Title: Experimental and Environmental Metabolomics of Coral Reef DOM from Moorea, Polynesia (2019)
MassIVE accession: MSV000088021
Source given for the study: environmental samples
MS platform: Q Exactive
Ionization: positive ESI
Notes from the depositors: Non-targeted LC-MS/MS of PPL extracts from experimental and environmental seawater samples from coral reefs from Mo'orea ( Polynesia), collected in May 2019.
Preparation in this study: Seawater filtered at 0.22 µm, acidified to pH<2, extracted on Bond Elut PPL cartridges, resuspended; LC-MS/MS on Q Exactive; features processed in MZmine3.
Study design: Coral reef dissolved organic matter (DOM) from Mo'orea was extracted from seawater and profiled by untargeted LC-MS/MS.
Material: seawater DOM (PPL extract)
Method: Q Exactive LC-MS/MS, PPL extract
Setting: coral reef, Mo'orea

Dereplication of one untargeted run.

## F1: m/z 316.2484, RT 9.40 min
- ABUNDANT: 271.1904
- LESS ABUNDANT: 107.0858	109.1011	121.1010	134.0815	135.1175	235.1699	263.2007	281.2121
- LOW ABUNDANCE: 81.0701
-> C17H34NO4+; most likely C17H30O4 as [M+NH4]+. No structure assigned. Confidence 0.91.

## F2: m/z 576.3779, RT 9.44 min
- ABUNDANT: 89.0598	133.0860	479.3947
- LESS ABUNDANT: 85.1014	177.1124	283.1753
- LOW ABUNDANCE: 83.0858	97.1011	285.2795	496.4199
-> C26H58NO10S+; most likely C26H54O10S as [M+NH4]+. No structure assigned. Likely class: Organic sulfuric acids and derivatives. Confidence 0.96.
Possible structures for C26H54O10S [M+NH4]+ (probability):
- CCCCCCCCCCCCCCOCCOCCOCCOCCOCCOCCOS(=O)(=O)O (30%)
- other (70%)

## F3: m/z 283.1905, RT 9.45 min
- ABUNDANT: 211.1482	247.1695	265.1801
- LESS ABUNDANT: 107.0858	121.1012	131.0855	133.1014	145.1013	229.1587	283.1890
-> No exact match. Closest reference: FA 18:2;O3 ([M+H-H2O]+ 311.2217), shifted by -28.0313 (-C2H4). (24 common, 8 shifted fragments) That gives C16H27O4+. Treat the relationship as a lead only.

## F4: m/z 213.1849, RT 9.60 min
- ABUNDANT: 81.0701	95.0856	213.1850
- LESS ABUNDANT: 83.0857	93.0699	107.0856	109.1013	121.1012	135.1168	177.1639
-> C13H25O2+; most likely C13H24O2 as [M+H]+. No structure assigned. Confidence 0.89.

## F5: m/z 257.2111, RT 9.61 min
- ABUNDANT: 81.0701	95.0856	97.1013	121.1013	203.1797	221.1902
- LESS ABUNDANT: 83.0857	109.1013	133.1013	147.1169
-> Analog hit: Brassylic acid | O=C(O)CCCCCCCCCCCC(=O)O | [M+H-H2O]+ | delta +30.0470 | +C2H6. (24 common, 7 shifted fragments) That gives C15H29O3+. Treat the relationship as a lead only.

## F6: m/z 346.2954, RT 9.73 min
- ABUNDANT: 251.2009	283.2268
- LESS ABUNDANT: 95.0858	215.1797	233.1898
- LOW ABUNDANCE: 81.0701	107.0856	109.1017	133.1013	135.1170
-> C19H40NO4+; most likely C19H36O4 as [M+NH4]+. No structure assigned. Likely class: Fatty Acyls. Confidence 0.92.

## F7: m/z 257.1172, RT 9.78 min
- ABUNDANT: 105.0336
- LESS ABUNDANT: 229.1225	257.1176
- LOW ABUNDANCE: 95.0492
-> C16H17O3+; most likely C16H16O3 as [M+H]+. No structure assigned. Confidence 0.92.
Possible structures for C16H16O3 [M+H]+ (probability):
- 3-cyclohexyl-4-hydroxynaphthalene-1,2-dione, O=C1C(=O)c2ccccc2C(O)=C1C1CCCCC1 (35%)
- Hyperenone B, C=CC(C)(C)c1c(O)oc(-c2ccccc2)cc1=O (4%)
- Dihydroketoprofen, CC(C(=O)O)C1C=CC=C(C(=O)c2ccccc2)C1 (4%)
- other (57%)

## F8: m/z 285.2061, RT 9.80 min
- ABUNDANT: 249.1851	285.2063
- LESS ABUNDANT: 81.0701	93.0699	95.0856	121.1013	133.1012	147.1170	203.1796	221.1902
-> Level 3: related to the [M+H]+ ion of 8-hydroxy-8-(3-octyloxiran-2-yl)octanoic acid, CCCCCCCCC1OC1C(O)CCCCCCC(=O)O, with -C2H6 (-30.0470 Da). 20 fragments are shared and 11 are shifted. Likely C16H28O4, observed as [M+H]+. The link is tentative.

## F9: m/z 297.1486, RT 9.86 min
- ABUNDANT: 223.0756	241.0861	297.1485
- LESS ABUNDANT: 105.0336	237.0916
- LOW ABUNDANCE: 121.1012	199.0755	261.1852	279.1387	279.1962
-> The ion is C19H21O3+. Confidence 1.00.

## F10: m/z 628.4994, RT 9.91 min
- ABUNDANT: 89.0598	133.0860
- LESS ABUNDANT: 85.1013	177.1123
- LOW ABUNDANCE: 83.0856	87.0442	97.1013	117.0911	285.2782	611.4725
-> The ion is C32H70NO10+. Likely class: Organooxygen compounds. Confidence 0.96.

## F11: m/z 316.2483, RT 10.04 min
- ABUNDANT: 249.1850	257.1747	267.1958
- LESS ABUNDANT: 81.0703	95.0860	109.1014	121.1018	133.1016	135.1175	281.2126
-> C17H34NO4+; most likely C17H30O4 as [M+NH4]+. No structure assigned. Confidence 0.92.

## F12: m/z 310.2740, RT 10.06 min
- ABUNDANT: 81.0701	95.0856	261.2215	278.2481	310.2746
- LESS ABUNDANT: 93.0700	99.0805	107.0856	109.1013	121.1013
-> The ion is C19H36NO2+. Confidence 0.99.

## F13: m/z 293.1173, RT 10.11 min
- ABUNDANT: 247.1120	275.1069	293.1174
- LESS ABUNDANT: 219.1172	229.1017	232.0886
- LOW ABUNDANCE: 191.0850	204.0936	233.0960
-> C19H17O3+; most likely C19H16O3 as [M+H]+. No structure assigned. Confidence 0.85.

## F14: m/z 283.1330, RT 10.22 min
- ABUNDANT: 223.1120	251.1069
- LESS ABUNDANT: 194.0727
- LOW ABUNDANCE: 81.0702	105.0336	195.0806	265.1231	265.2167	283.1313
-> The ion is C18H19O3+. Confidence 0.99.

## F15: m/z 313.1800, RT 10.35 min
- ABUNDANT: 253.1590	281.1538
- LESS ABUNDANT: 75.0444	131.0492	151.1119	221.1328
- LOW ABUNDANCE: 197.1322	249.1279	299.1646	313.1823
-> The ion is C20H25O3+. Confidence 0.99.

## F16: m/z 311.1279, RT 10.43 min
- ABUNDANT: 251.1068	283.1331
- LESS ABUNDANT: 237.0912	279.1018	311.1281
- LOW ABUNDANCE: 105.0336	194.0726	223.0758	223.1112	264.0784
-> The ion is C19H19O4+. Confidence 1.00.

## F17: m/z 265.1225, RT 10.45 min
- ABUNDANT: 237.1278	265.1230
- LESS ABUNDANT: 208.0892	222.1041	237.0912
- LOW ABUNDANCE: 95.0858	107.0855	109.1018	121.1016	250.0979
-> The ion is C18H17O2+. Confidence 0.99.

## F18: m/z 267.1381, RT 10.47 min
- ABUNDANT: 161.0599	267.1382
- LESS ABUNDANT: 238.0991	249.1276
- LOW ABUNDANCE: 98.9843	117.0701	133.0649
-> The ion is C18H19O2+. Confidence 0.99.

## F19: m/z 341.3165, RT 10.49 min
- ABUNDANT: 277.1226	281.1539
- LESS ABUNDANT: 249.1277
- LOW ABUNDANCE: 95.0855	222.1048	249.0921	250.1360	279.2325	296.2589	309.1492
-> No annotation.

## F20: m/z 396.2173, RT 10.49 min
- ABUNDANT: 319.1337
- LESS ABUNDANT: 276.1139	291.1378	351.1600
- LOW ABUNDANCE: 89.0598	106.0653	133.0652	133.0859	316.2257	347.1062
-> The ion is C24H30NO4+. Confidence 0.96.

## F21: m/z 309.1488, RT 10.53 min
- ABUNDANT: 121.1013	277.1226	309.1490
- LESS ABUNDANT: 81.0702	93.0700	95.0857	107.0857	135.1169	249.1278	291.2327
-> The ion is C20H21O3+. Confidence 0.98.

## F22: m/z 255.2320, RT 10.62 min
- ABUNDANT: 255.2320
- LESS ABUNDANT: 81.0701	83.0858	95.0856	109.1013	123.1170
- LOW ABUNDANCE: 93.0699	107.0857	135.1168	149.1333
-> The ion is C16H31O2+. Confidence 1.00.

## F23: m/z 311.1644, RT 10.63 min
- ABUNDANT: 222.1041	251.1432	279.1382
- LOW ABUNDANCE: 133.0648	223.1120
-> The ion is C20H23O3+. Confidence 0.99.

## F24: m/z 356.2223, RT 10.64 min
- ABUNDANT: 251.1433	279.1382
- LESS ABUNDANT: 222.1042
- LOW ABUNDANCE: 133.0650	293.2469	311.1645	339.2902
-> The ion is C22H30NO3+. Confidence 0.99.

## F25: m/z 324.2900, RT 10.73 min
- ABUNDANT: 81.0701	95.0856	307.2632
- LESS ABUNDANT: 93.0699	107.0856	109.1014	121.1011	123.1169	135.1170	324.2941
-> The ion is C20H38NO2+. Confidence 1.00.

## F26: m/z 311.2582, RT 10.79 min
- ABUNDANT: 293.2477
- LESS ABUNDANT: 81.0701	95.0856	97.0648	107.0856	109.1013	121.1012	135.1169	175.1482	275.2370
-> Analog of FA 18:2;O; mass difference +14.0157, +CH2. 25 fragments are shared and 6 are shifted. That gives C19H34O3 ([M+H]+). Reads as one more CH2 (methylated form or homolog). The formula is firmer than the structure.

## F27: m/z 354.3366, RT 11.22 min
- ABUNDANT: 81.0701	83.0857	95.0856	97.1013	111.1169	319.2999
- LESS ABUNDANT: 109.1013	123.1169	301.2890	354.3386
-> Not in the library, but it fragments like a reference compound (NCCCCCCCCCCCCCCCC(=O)C1CCCCC1) offset by +15.9949 = +O. (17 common, 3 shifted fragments) So [M+H]+ of C22H43NO2. The link is tentative.

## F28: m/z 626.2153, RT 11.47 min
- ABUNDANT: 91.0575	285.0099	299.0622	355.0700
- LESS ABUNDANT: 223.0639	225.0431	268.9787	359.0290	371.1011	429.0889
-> No confident match or formula.

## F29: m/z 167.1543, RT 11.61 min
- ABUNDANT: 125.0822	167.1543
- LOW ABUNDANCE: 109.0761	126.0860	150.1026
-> Not annotated.

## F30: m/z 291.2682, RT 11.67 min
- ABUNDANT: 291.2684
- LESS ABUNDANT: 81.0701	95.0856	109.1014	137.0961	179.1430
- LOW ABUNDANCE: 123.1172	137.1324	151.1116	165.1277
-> The ion is C20H35O+. Confidence 1.00.
